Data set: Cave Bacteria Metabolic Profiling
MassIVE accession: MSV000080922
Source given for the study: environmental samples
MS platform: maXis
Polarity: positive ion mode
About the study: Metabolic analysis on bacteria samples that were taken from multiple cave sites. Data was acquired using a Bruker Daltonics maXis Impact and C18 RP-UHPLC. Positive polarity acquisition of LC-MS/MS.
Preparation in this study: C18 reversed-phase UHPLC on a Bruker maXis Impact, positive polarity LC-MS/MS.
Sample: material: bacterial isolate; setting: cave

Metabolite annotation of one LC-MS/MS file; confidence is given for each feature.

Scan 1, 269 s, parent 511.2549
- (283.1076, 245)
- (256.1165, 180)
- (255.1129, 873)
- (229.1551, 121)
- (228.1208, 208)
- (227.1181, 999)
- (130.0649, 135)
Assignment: C27H35N4O6+; most likely C27H34N4O6 as [M+H]+. No structure assigned.
Peak assignments: 283.1076 C16H15N2O3+ | 255.1129 C15H15N2O2+ | 229.1551 C11H21N2O3+ | 227.1181 C14H15N2O+ | 130.0649 C9H8N+

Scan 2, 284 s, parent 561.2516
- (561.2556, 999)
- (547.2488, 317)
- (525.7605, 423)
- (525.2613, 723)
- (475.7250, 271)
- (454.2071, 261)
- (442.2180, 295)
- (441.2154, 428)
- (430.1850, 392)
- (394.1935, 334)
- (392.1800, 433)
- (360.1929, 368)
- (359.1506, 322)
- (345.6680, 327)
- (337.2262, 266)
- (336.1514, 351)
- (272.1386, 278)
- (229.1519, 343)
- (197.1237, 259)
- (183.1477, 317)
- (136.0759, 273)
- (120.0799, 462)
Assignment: Formula only (level 4): C33H34F2N2O4, [M+H]+.
Peak assignments: 561.2556 C33H35F2N2O4+ precursor | 229.1519 C12H19F2N2+ | 183.1477 C10H19N2O+ | 120.0799 C8H10N+

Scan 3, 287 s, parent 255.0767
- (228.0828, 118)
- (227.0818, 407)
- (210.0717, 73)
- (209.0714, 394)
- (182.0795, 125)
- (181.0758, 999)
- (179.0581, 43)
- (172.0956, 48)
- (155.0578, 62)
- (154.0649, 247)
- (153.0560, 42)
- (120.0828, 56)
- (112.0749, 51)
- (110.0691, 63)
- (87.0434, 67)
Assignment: Composition C14H11N2O3+; not identified further.
Peak assignments: 227.0818 C13H11N2O2+ | 209.0714 C13H9N2O+ | 181.0758 C12H9N2+ | 154.0649 C11H8N+

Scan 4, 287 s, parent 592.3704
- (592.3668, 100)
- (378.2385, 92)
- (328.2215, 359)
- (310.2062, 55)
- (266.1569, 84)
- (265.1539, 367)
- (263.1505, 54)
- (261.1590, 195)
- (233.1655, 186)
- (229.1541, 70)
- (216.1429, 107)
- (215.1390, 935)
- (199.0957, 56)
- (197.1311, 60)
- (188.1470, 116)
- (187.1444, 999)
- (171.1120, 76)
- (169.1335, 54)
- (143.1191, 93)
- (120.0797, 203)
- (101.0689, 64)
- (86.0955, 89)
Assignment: C30H50N5O7+; most likely C30H49N5O7 as [M+H]+. No structure assigned.
Peak assignments: 592.3668 C30H50N5O7+ precursor | 233.1655 C14H21N2O+ | 229.1541 C11H21N2O3+ | 215.1390 C10H19N2O3+ | 197.1311 C15H17+ | 187.1444 C9H19N2O2+ | 171.1120 C8H15N2O2+ | 169.1335 C9H17N2O+ | 143.1191 C7H15N2O+ | 120.0797 C8H10N+ | 86.0955 C5H12N+

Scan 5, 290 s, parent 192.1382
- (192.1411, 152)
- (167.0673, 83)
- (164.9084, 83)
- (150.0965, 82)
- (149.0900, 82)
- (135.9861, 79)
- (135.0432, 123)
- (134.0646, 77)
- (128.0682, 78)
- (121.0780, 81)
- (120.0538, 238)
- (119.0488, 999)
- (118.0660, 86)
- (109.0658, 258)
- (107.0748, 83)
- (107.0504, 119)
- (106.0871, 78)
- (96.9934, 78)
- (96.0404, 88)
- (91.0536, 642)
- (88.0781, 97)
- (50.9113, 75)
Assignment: Composition C12H18NO+; not identified further. Likely class: Benzene and substituted derivatives.
Peak assignments: 119.0488 C8H7O+ | 118.0660 C8H8N+ | 109.0658 C7H9O+ | 107.0504 C7H7O+ | 91.0536 C7H7+

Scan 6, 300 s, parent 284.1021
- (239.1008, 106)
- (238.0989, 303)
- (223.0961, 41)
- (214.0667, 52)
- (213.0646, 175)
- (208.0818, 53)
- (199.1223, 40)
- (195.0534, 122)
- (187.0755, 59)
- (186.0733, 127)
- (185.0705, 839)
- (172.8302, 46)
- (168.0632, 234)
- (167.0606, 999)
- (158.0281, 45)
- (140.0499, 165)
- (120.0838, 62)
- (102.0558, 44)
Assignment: C15H14N3O3+; most likely C15H13N3O3 as [M+H]+. No structure assigned.
Structure candidates for C15H13N3O3 [M+H]+, most likely first: 2-(9H-pyrido[3,4-b]indole-3-carbonylamino)propanoic acid, CC(NC(=O)c1cc2c(cn1)[nH]c1ccccc12)C(=O)O: 0.51 | CC(NC(=O)c1nccc2c1[nH]c1ccccc12)C(=O)O (in silico): 0.08 | something else: 0.41
Peak assignments: 238.0989 C14H12N3O+ | 213.0646 C12H9N2O2+ | 195.0534 C12H7N2O+ | 185.0705 C11H9N2O+ | 167.0606 C11H7N2+ | 140.0499 C10H6N+ | 102.0558 C4H8NO2+

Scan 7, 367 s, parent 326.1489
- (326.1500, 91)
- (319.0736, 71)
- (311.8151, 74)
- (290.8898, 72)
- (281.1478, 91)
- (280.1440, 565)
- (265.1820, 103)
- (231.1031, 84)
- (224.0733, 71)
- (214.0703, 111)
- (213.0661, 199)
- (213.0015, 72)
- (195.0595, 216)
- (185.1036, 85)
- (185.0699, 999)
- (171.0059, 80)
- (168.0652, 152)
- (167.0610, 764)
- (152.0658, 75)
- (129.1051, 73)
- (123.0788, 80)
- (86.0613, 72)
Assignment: C18H20N3O3+; most likely C18H19N3O3 as [M+H]+. No structure assigned.
Peak assignments: 326.1500 C18H20N3O3+ precursor | 280.1440 C17H18N3O+ | 231.1031 C14H15O3+ | 224.0733 C14H10NO2+ | 213.0661 C12H9N2O2+ | 185.0699 C11H9N2O+ | 167.0610 C11H7N2+ | 86.0613 C4H8NO+

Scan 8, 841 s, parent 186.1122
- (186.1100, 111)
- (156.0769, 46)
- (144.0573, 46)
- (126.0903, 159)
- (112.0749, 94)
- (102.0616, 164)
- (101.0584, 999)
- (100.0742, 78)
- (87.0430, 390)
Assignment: Composition C9H16NO3+; not identified further.
Peak assignments: 126.0903 C7H12NO+ | 112.0749 C6H10NO+ | 101.0584 C5H9O2+ | 100.0742 C5H10NO+ | 87.0430 C4H7O2+
